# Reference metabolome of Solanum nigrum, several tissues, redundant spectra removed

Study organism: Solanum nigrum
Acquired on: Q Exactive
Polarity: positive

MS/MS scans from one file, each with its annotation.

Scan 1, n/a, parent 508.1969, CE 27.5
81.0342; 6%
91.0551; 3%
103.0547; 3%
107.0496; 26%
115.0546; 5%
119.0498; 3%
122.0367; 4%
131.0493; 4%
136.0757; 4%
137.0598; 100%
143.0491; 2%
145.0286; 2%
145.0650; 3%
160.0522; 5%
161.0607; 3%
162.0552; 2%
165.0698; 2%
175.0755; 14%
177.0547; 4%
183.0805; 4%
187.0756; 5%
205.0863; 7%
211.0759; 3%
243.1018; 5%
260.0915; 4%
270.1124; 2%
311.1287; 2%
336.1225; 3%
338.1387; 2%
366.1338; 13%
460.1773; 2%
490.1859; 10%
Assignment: The ion is C28H30NO8+. Confidence 0.95.
Fragment ions: m/z 490.1859 C28H28NO7+ (loss of H2O); m/z 366.1338 C21H20NO5+ (loss of C7H10O3); m/z 243.1018 C15H15O3+; m/z 205.0863 C12H13O3+; m/z 187.0756 C12H11O2+; m/z 175.0755 C11H11O2+; m/z 137.0598 C8H9O2+; m/z 131.0493 C9H7O+; m/z 115.0546 C9H7+; m/z 107.0496 C7H7O+; m/z 81.0342 C5H5O+

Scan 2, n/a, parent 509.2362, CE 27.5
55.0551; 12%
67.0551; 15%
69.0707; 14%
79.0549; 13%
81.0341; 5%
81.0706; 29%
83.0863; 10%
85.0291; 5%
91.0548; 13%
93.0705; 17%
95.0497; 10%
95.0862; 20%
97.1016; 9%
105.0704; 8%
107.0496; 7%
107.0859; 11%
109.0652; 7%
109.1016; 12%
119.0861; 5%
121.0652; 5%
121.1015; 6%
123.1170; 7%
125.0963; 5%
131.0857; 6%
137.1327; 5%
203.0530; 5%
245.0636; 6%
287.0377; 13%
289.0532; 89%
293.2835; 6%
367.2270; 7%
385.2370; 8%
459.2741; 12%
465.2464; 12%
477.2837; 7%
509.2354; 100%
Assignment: C24H38NaO10+; most likely C24H38O10 as [M+Na]+. No structure assigned. Confidence 0.96.
Fragment ions: m/z 509.2354 C24H38NaO10+ (precursor); m/z 465.2464 C23H38NaO8+ (loss of CO2); m/z 385.2370 C22H34NaO4+ (loss of C2H4O6); m/z 289.0532 C9H14NaO9+; m/z 287.0377 C9H12NaO9+; m/z 245.0636 C8H14NaO7+; m/z 203.0530 C6H12NaO6+; m/z 137.1327 C10H17+; m/z 131.0857 C10H11+; m/z 125.0963 C8H13O+; m/z 123.1170 C9H15+; m/z 121.1015 C9H13+; m/z 121.0652 C8H9O+; m/z 119.0861 C9H11+; m/z 109.1016 C8H13+; m/z 109.0652 C7H9O+; m/z 107.0859 C8H11+; m/z 107.0496 C7H7O+; m/z 105.0704 C8H9+; m/z 97.1016 C7H13+; m/z 95.0862 C7H11+; m/z 95.0497 C6H7O+; m/z 93.0705 C7H9+; m/z 91.0548 C7H7+; m/z 85.0291 C4H5O2+; m/z 83.0863 C6H11+; m/z 81.0706 C6H9+; m/z 81.0341 C5H5O+; m/z 79.0549 C6H7+; m/z 69.0707 C5H9+; m/z 67.0551 C5H7+; m/z 55.0551 C4H7+

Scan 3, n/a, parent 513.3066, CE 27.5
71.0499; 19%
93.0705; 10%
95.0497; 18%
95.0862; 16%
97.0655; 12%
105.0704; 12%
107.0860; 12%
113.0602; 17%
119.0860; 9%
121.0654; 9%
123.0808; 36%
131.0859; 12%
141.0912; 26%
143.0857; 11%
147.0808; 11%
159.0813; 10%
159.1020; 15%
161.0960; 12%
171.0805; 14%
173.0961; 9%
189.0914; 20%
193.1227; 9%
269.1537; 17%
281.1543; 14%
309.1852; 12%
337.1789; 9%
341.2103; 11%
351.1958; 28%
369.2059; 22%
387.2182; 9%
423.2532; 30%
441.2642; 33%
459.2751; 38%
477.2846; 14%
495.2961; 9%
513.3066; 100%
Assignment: C27H45O9+; most likely C27H44O9 as [M+H]+. No structure assigned. Confidence 0.94.
Fragment ions: m/z 513.3066 C27H45O9+ (precursor); m/z 495.2961 C27H43O8+ (loss of H2O); m/z 477.2846 C27H41O7+ (loss of 2 H2O); m/z 459.2751 C27H39O6+ (loss of 3 H2O); m/z 441.2642 C27H37O5+ (loss of H8O4); m/z 423.2532 C27H35O4+ (loss of H10O5); m/z 281.1543 C19H21O2+; m/z 269.1537 C18H21O2+; m/z 193.1227 C12H17O2+; m/z 189.0914 C12H13O2+; m/z 173.0961 C12H13O+; m/z 171.0805 C12H11O+; m/z 161.0960 C11H13O+; m/z 159.1020 C8H15O3+; m/z 159.0813 C11H11O+; m/z 147.0808 C10H11O+; m/z 143.0857 C11H11+; m/z 141.0912 C8H13O2+; m/z 131.0859 C10H11+; m/z 123.0808 C8H11O+; m/z 121.0654 C8H9O+; m/z 119.0860 C9H11+; m/z 113.0602 C6H9O2+; m/z 107.0860 C8H11+; m/z 105.0704 C8H9+; m/z 97.0655 C6H9O+; m/z 95.0862 C7H11+; m/z 95.0497 C6H7O+; m/z 93.0705 C7H9+; m/z 71.0499 C4H7O+

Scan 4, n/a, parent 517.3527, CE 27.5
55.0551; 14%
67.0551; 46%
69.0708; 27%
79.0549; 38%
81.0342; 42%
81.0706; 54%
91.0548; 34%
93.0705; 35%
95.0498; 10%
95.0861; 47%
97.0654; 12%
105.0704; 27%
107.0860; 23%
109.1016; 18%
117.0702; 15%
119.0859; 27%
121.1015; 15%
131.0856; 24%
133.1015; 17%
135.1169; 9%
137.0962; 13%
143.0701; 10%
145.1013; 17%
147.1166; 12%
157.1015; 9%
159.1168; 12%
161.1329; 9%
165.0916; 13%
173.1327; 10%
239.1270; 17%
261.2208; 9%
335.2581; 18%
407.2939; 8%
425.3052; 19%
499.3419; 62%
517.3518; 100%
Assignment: The ion is C31H49O6+. Confidence 0.97.
Fragment ions: m/z 517.3518 C31H49O6+ (precursor); m/z 499.3419 C31H47O5+ (loss of H2O); m/z 425.3052 C28H41O3+ (loss of C3H8O3); m/z 335.2581 C21H35O3+ (loss of C10H14O3); m/z 173.1327 C13H17+; m/z 165.0916 C10H13O2+; m/z 161.1329 C12H17+; m/z 159.1168 C12H15+; m/z 157.1015 C12H13+; m/z 147.1166 C11H15+; m/z 145.1013 C11H13+; m/z 143.0701 C7H11O3+; m/z 137.0962 C9H13O+; m/z 135.1169 C10H15+; m/z 133.1015 C10H13+; m/z 131.0856 C10H11+; m/z 121.1015 C9H13+; m/z 119.0859 C9H11+; m/z 117.0702 C9H9+; m/z 109.1016 C8H13+; m/z 107.0860 C8H11+; m/z 105.0704 C8H9+; m/z 97.0654 C6H9O+; m/z 95.0861 C7H11+; m/z 95.0498 C6H7O+; m/z 93.0705 C7H9+; m/z 91.0548 C7H7+; m/z 81.0706 C6H9+; m/z 81.0342 C5H5O+; m/z 79.0549 C6H7+; m/z 69.0708 C5H9+; m/z 67.0551 C5H7+; m/z 55.0551 C4H7+

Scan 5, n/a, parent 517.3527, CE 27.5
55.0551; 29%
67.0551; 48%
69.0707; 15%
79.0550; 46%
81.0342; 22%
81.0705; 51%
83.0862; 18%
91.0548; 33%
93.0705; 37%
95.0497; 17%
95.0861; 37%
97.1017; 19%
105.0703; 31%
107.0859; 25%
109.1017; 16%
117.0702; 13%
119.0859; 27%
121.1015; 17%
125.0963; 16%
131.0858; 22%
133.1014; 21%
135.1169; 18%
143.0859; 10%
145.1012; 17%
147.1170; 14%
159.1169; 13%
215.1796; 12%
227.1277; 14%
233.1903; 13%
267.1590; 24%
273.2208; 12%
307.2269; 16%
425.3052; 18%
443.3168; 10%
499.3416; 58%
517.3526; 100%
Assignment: The ion is C31H49O6+. Confidence 0.98.
Fragment ions: m/z 517.3526 C31H49O6+ (precursor); m/z 499.3416 C31H47O5+ (loss of H2O); m/z 443.3168 C28H43O4+ (loss of C3H6O2); m/z 425.3052 C28H41O3+ (loss of C3H8O3); m/z 307.2269 C19H31O3+; m/z 267.1590 C15H23O4+; m/z 233.1903 C16H25O+; m/z 227.1277 C12H19O4+; m/z 215.1796 C16H23+; m/z 159.1169 C12H15+; m/z 147.1170 C11H15+; m/z 145.1012 C11H13+; m/z 143.0859 C11H11+; m/z 135.1169 C10H15+; m/z 133.1014 C10H13+; m/z 131.0858 C10H11+; m/z 125.0963 C8H13O+; m/z 121.1015 C9H13+; m/z 119.0859 C9H11+; m/z 117.0702 C9H9+; m/z 109.1017 C8H13+; m/z 107.0859 C8H11+; m/z 105.0703 C8H9+; m/z 97.1017 C7H13+; m/z 95.0861 C7H11+; m/z 95.0497 C6H7O+; m/z 93.0705 C7H9+; m/z 91.0548 C7H7+; m/z 83.0862 C6H11+; m/z 81.0705 C6H9+; m/z 81.0342 C5H5O+; m/z 79.0550 C6H7+; m/z 69.0707 C5H9+; m/z 67.0551 C5H7+; m/z 55.0551 C4H7+

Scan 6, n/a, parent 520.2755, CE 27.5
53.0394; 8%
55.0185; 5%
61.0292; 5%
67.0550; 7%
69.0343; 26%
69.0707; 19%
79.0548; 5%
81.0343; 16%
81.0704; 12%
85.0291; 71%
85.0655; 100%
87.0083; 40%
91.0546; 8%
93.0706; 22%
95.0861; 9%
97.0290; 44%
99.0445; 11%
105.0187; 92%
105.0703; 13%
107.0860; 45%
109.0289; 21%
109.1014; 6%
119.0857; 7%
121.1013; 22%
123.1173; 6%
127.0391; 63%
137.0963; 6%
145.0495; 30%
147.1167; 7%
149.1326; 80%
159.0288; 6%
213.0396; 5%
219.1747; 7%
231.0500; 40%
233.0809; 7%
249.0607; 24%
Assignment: C24H42NO11+; most likely C24H38O11 as [M+NH4]+. No structure assigned. Confidence 0.97.
Fragment ions: m/z 249.0607 C9H13O8+; m/z 233.0809 C13H13O4+; m/z 231.0500 C9H11O7+; m/z 219.1747 C15H23O+; m/z 213.0396 C9H9O6+; m/z 159.0288 C6H7O5+; m/z 149.1326 C11H17+; m/z 147.1167 C11H15+; m/z 145.0495 C6H9O4+; m/z 137.0963 C9H13O+; m/z 127.0391 C6H7O3+; m/z 123.1173 C9H15+; m/z 121.1013 C9H13+; m/z 119.0857 C9H11+; m/z 109.1014 C8H13+; m/z 109.0289 C6H5O2+; m/z 107.0860 C8H11+; m/z 105.0703 C8H9+; m/z 105.0187 C3H5O4+; m/z 99.0445 C5H7O2+; m/z 97.0290 C5H5O2+; m/z 95.0861 C7H11+; m/z 93.0706 C7H9+; m/z 91.0546 C7H7+; m/z 87.0083 C3H3O3+; m/z 85.0655 C5H9O+; m/z 85.0291 C4H5O2+; m/z 81.0704 C6H9+; m/z 81.0343 C5H5O+; m/z 79.0548 C6H7+; m/z 69.0707 C5H9+; m/z 69.0343 C4H5O+; m/z 67.0550 C5H7+; m/z 61.0292 C2H5O2+; m/z 55.0185 C3H3O+; m/z 53.0394 C4H5+

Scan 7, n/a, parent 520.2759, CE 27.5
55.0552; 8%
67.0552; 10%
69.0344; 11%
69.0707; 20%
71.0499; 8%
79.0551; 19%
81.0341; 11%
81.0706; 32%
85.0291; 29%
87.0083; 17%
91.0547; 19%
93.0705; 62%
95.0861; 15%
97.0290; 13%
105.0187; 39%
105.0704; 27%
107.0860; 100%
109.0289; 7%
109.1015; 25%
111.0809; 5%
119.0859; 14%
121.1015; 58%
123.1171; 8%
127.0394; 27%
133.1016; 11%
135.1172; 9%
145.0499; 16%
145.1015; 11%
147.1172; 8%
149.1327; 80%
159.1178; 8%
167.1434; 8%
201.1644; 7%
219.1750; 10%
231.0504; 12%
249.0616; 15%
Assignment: C24H42NO11+; most likely C24H38O11 as [M+NH4]+. No structure assigned. Confidence 0.99.
Fragment ions: m/z 249.0616 C9H13O8+; m/z 231.0504 C9H11O7+; m/z 219.1750 C15H23O+; m/z 201.1644 C15H21+; m/z 167.1434 C11H19O+; m/z 159.1178 C12H15+; m/z 149.1327 C11H17+; m/z 147.1172 C11H15+; m/z 145.1015 C11H13+; m/z 145.0499 C6H9O4+; m/z 135.1172 C10H15+; m/z 133.1016 C10H13+; m/z 127.0394 C6H7O3+; m/z 123.1171 C9H15+; m/z 121.1015 C9H13+; m/z 119.0859 C9H11+; m/z 111.0809 C7H11O+; m/z 109.1015 C8H13+; m/z 109.0289 C6H5O2+; m/z 107.0860 C8H11+; m/z 105.0704 C8H9+; m/z 105.0187 C3H5O4+; m/z 97.0290 C5H5O2+; m/z 95.0861 C7H11+; m/z 93.0705 C7H9+; m/z 91.0547 C7H7+; m/z 87.0083 C3H3O3+; m/z 85.0291 C4H5O2+; m/z 81.0706 C6H9+; m/z 81.0341 C5H5O+; m/z 79.0551 C6H7+; m/z 71.0499 C4H7O+; m/z 69.0707 C5H9+; m/z 69.0344 C4H5O+; m/z 67.0552 C5H7+; m/z 55.0552 C4H7+

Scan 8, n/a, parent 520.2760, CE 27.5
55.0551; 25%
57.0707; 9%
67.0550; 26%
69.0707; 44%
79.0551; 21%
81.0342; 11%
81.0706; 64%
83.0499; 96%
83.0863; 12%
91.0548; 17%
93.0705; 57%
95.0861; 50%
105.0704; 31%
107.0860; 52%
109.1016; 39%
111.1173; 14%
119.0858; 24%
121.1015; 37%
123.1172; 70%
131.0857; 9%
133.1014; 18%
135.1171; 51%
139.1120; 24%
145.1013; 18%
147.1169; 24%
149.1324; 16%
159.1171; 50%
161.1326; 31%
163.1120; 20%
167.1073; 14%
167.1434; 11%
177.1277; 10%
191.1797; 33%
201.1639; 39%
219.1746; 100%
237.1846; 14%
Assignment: C24H42NO11+; most likely C24H38O11 as [M+NH4]+. No structure assigned. Confidence 0.93.
Fragment ions: m/z 237.1846 C15H25O2+; m/z 219.1746 C15H23O+; m/z 201.1639 C15H21+; m/z 191.1797 C14H23+; m/z 177.1277 C12H17O+; m/z 167.1434 C11H19O+; m/z 167.1073 C10H15O2+; m/z 163.1120 C11H15O+; m/z 161.1326 C12H17+; m/z 159.1171 C12H15+; m/z 149.1324 C11H17+; m/z 147.1169 C11H15+; m/z 145.1013 C11H13+; m/z 139.1120 C9H15O+; m/z 135.1171 C10H15+; m/z 133.1014 C10H13+; m/z 131.0857 C10H11+; m/z 123.1172 C9H15+; m/z 121.1015 C9H13+; m/z 119.0858 C9H11+; m/z 111.1173 C8H15+; m/z 109.1016 C8H13+; m/z 107.0860 C8H11+; m/z 105.0704 C8H9+; m/z 95.0861 C7H11+; m/z 93.0705 C7H9+; m/z 91.0548 C7H7+; m/z 83.0863 C6H11+; m/z 83.0499 C5H7O+; m/z 81.0706 C6H9+; m/z 81.0342 C5H5O+; m/z 79.0551 C6H7+; m/z 69.0707 C5H9+; m/z 67.0550 C5H7+; m/z 57.0707 C4H9+; m/z 55.0551 C4H7+
